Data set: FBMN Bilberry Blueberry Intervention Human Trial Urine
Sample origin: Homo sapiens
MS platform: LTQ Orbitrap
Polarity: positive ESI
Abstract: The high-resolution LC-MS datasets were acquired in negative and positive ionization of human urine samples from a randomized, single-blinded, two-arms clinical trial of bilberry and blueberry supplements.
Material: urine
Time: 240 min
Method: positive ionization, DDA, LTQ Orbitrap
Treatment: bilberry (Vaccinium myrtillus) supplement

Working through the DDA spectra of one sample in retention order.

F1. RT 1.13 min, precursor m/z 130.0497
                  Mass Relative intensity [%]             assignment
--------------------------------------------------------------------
               84.0441                    100 C4H6NO+ (CH2O2 lost)
               84.0808                     10
               92.8601                      8
               92.8718                      5
               92.8797                      7
               92.8886                      4
               92.8974                      5
               92.9046                      5
               94.8934                      5
              120.1013                      6
What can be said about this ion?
Likely formula C5H7NO3 ([M+H]+, ion C5H8NO3+). Estimated probability 0.96.
Candidates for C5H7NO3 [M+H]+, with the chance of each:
Pyroglutamic acid, O=C1CCC(C(=O)O)N1 (19%)
something else (81%)

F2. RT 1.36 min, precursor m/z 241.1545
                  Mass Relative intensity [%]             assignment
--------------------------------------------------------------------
               84.0805                     25 C5H10N+ (C7H11NO3 lost)
              128.1066                     35 C7H14NO+ (C5H7NO2 lost)
              143.0183                      3
              144.1016                     17 C7H14NO2+ (C5H7NO lost)
              168.1015                      7 C9H14NO2+ (C3H7NO lost)
              196.0964                    100 C10H14NO3+ (C2H7N lost)
              213.1591                      4 C11H21N2O2+ (CO lost)
What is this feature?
Composition C12H21N2O3+; not identified further. Estimated probability 0.95.

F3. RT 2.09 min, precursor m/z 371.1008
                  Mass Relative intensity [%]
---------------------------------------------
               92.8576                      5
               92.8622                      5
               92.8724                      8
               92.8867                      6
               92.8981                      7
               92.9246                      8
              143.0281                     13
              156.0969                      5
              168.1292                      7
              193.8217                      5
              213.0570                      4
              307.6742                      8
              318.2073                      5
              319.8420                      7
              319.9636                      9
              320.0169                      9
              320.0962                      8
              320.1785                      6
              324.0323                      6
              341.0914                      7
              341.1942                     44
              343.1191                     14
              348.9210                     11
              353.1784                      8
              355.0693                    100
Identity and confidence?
No annotation.

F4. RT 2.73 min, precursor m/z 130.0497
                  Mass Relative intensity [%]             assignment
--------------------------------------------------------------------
               62.0373                      3
               84.0441                    100 C4H6NO+ (CH2O2 lost)
               92.8582                      4
               92.8657                      6
               92.8736                      3
               92.8769                      4
               92.9184                      4
               94.0591                      4
What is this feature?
Likely formula C5H7NO3 ([M+H]+, ion C5H8NO3+). Estimated probability 0.96.
Candidates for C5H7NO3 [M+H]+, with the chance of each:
Pyroglutamic acid, O=C1CCC(C(=O)O)N1 (19%)
something else (81%)

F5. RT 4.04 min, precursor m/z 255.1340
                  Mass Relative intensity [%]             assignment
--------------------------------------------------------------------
               70.9212                      3
               92.8565                      4
               92.8667                      3
               92.8825                      4
              167.1175                     18 C9H15N2O+ (C3H4O3 lost)
              193.8441                      3
              209.1283                     39 C11H17N2O2+ (CH2O2 lost)
              213.1238                      4
              237.1229                    100 C12H17N2O3+ (H2O lost)
What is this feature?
Likely formula C12H18N2O4 ([M+H]+, ion C12H19N2O4+). Class: Carboxylic acids and derivatives. Estimated probability 0.95.
Candidates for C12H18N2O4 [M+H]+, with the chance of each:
2-acetamido-6-(5-oxo-2H-pyrrol-1-yl)hexanoic acid, CC(=O)NC(CCCCN1CC=CC1=O)C(=O)O (11%)
something else (89%)

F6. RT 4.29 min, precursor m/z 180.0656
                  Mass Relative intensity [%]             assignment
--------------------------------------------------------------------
               92.8598                     16
              105.0331                    100 C7H5O+ (C2H5NO2 lost)
              143.0153                     14
              162.0542                     25  C9H8NO2+ (H2O lost)
Identity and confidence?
Likely formula C9H9NO3 ([M+H]+, ion C9H10NO3+). Estimated probability 0.97.
Candidates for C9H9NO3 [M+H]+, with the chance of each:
Hippuric acid, O=C(O)CNC(=O)c1ccccc1 (48%)
something else (52%)

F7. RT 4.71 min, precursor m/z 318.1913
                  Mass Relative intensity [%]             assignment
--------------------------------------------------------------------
               83.0855                      8               C6H11+
               92.8776                      5
               92.8921                      3
              111.0800                      7              C7H11O+
              139.0752                     18 C8H11O2+ (C7H17NO4 lost)
              143.0181                      5
              144.1013                      3
              157.0856                    100 C8H13O3+ (C7H15NO3 lost)
              175.0961                      8 C8H15O4+ (C7H13NO2 lost)
              241.1070                     29 C12H17O5+ (C3H11NO lost)
              259.1175                     48 C12H19O6+ (C3H9N lost)
Which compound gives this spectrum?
Composition C15H28NO6+; not identified further. Class: Fatty Acyls. Estimated probability 1.00.

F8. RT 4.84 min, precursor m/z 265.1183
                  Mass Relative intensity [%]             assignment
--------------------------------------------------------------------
               84.0441                      4 C4H6NO+ (C9H11NO3 lost)
              129.0656                     14 C5H9N2O2+ (C8H8O2 lost)
              130.0496                    100 C5H8NO3+ (C8H9NO lost)
              136.0754                      5 C8H10NO+ (C5H7NO3 lost)
              147.0761                      7 C5H11N2O3+ (C8H6O lost)
              219.1125                      4
              247.1074                     49 C13H15N2O3+ (H2O lost)
              248.0915                     94 C13H14NO4+ (NH3 lost)
Identity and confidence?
Formula C13H16N2O4, ion [M+H]+. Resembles Phenylacetylglutamine (NC(=O)CCC(NC(=O)Cc1ccccc1)C(=O)O) but not peak for peak; possibly an isomer.

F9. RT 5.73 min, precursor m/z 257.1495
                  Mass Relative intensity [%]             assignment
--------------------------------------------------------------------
               92.8644                      3
              111.0799                      3
              129.0656                     14 C5H9N2O2+ (C7H12O2 lost)
              130.0494                     22 C5H8NO3+ (C7H13NO lost)
              143.0091                      5
              147.0758                      7 C5H11N2O3+ (C7H10O lost)
              211.1428                      3
              212.1278                     11 C11H18NO3+ (CH3NO lost)
              239.1394                      8 C12H19N2O3+ (H2O lost)
              240.1226                    100 C12H18NO4+ (NH3 lost)
Identity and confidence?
Likely formula C12H20N2O4 ([M+H]+, ion C12H21N2O4+). Estimated probability 0.93.

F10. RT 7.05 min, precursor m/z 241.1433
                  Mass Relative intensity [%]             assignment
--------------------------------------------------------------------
               69.0694                      4 C5H9+ (C8H12O4 lost)
               70.9209                      3
               85.0280                     41 C4H5O2+ (C9H16O2 lost)
               95.0851                      4
              111.1163                     16 C8H15+ (C5H6O4 lost)
              121.1010                      7 C9H13+ (C4H8O4 lost)
              139.1113                    100 C9H15O+ (C4H6O3 lost)
              143.0167                      5
              157.1219                     13 C9H17O2+ (C4H4O2 lost)
              171.0647                     23 C8H11O4+ (C5H10 lost)
Annotation?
Composition C13H21O4+; not identified further. Estimated probability 0.98.

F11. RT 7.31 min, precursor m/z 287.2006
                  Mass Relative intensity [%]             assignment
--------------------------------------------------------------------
               70.9211                      4
              159.0802                      7 C11H11O+ (C8H16O lost)
              173.1317                      6 C13H17+ (C6H10O2 lost)
              177.0671                     72
              185.1299                      4
              187.1113                      6 C13H15O+ (C6H12O lost)
              191.1052                      3
              205.1225                      3
              209.1326                      5 C16H17+ (C3H10O2 lost)
              211.1484                      7 C16H19+ (C3H8O2 lost)
              229.1584                    100 C16H21O+ (C3H6O lost)
              241.1583                      4 C17H21O+ (C2H6O lost)
              241.1953                      5 C18H25+ (CH2O2 lost)
              251.1792                     28 C19H23+ (2 H2O lost)
              269.1896                     84  C19H25O+ (H2O lost)
Which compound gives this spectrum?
Likely formula C19H26O2 ([M+H]+, ion C19H27O2+). Estimated probability 0.91.

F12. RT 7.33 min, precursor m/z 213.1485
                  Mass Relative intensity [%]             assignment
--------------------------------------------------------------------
               70.9209                      5
               92.8651                      5
               92.8744                      3
               92.8921                      3
               92.8968                      3
              133.1014                      4
              135.1164                     24 C10H15+ (C2H6O3 lost)
              143.0463                      3
              153.1270                      6 C10H17O+ (C2H4O2 lost)
              168.1206                      4
              177.1270                     11 C12H17O+ (2 H2O lost)
              193.7926                      5
              195.1375                    100 C12H19O2+ (H2O lost)
Which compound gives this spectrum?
Likely formula C12H20O3 ([M+H]+, ion C12H21O3+). Estimated probability 0.93.
Candidates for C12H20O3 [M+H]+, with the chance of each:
cucurbic acid, CCC=CCC1C(O)CCC1CC(=O)O (26%)
something else (74%)

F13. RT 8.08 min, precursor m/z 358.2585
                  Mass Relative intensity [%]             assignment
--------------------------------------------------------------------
               86.8788                      5
               92.8582                      6
               92.8654                      5
               92.8698                      3
               92.9030                      4
               95.0853                     26               C7H11+
              137.1323                    100              C10H17+
              143.0297                      9
              145.0498                     10              C6H9O4+
              155.1428                     69             C10H19O+
              161.1318                      6 C12H17+ (C7H19NO5 lost)
              168.1302                      5
              179.1419                      7 C12H19O+ (C7H17NO4 lost)
              197.1538                     17 C12H21O2+ (C7H15NO3 lost)
              200.9837                      4
              210.9609                      4
              215.1642                     15 C12H23O3+ (C7H13NO2 lost)
              245.0661                      4
              258.1586                      4
              262.7064                      9
              283.2454                      4
              299.1850                    100 C16H27O5+ (C3H9N lost)
              307.6747                      6
              314.6627                      3
              319.7899                      5
              319.8750                      4
              319.9128                      4
              319.9509                      5
              320.0342                      5
              320.1200                      4
              341.2145                      6
              341.2696                      4
              341.3221                     27
              343.1226                      7
What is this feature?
Composition C19H36NO5+; not identified further. Estimated probability 0.99.

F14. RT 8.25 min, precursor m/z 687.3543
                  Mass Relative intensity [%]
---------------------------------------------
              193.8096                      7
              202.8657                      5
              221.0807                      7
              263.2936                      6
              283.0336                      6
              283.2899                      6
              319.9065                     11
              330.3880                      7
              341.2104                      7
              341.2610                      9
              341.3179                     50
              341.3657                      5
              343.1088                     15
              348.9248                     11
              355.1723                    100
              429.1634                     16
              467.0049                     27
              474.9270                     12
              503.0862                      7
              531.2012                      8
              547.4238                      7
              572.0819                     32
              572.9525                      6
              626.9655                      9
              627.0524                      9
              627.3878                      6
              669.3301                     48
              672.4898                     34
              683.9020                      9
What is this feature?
No annotation.

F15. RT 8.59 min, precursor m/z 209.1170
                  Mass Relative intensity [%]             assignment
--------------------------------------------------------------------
              135.0436                     11 C8H7O2+ (C4H10O lost)
              139.0386                     39 C7H7O3+ (C5H10 lost)
              153.0543                    100  C8H9O3+ (C4H8 lost)
Which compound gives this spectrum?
Composition C12H17O3+; not identified further. Estimated probability 1.00.

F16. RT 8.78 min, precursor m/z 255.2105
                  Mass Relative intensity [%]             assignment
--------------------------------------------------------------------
               79.0536                      3
               81.0696                      4
               92.8619                      3
               95.0850                      4
              105.0696                      9  C8H9+ (C11H18 lost)
              107.0850                      4 C8H11+ (C11H16 lost)
              109.1014                      4 C8H13+ (C11H14 lost)
              119.0848                      5 C9H11+ (C10H16 lost)
              121.1007                      5 C9H13+ (C10H14 lost)
              131.0853                      8 C10H11+ (C9H16 lost)
              133.1010                      8 C10H13+ (C9H14 lost)
              135.1162                      8 C10H15+ (C9H12 lost)
              143.0102                      3
              145.1008                     38 C11H13+ (C8H14 lost)
              147.1164                     28 C11H15+ (C8H12 lost)
              157.1005                      4 C12H13+ (C7H14 lost)
              159.1164                     50 C12H15+ (C7H12 lost)
              161.1321                     19 C12H17+ (C7H10 lost)
              171.1166                     10 C13H15+ (C6H12 lost)
              173.0434                      4
              173.1322                     62 C13H17+ (C6H10 lost)
              175.1478                      8  C13H19+ (C6H8 lost)
              185.1321                     34 C14H17+ (C5H10 lost)
              187.1477                     16  C14H19+ (C5H8 lost)
              189.1640                      4  C14H21+ (C5H6 lost)
              199.1477                    100  C15H19+ (C4H8 lost)
              201.1635                      5  C15H21+ (C4H6 lost)
              213.1633                     23  C16H21+ (C3H6 lost)
              227.1789                     13  C17H23+ (C2H4 lost)
What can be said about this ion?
Composition C19H27+; not identified further. Estimated probability 1.00.

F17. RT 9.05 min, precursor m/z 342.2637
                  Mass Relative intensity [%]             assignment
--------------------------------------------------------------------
               84.1043                      5
               92.9244                      5
               94.9516                      9
              140.1007                      5
              143.0157                     18
              163.1489                      6
              168.1216                      7
              170.9728                      5
              181.1582                     20 C12H21O+ (C7H15NO3 lost)
              190.8656                      6
              190.8973                      9
              190.9237                     11
              190.9846                     54
              191.0592                     10
              191.0777                      6
              191.1054                      6
              199.1698                      8
              210.1445                      5
              283.1899                    100 C16H27O4+ (C3H9N lost)
Best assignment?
Composition C19H36NO4+; not identified further. Estimated probability 0.92.

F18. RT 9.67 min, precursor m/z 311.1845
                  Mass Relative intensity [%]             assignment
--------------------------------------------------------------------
              237.1117                     51 C13H17O4+ (C4H10O lost)
              255.1224                     43 C13H19O5+ (C4H8 lost)
              293.1741                    100 C17H25O4+ (H2O lost)
Annotation?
Likely formula C17H26O5 ([M+H]+, ion C17H27O5+). Estimated probability 0.98.

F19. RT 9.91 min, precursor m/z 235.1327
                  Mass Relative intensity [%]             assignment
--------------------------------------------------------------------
               70.9216                     11
               92.8745                      9
               92.9014                      6
               92.9279                      8
              143.0221                     14
              156.9664                      7
              158.1874                      6
              161.0586                      8 C10H9O2+ (C4H10O lost)
              168.1322                      7
              170.9629                      7
              173.0570                      7
              179.0699                    100 C10H11O3+ (C4H8 lost)
              179.1069                     18 C11H15O2+ (C3H4O lost)
              190.9658                      7
              190.9803                      8
              190.9921                      8
              191.0124                      8
              193.8117                      6
              193.8303                      9
              217.1221                     57 C14H17O2+ (H2O lost)
Annotation?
Composition C14H19O3+; not identified further. Estimated probability 0.98.
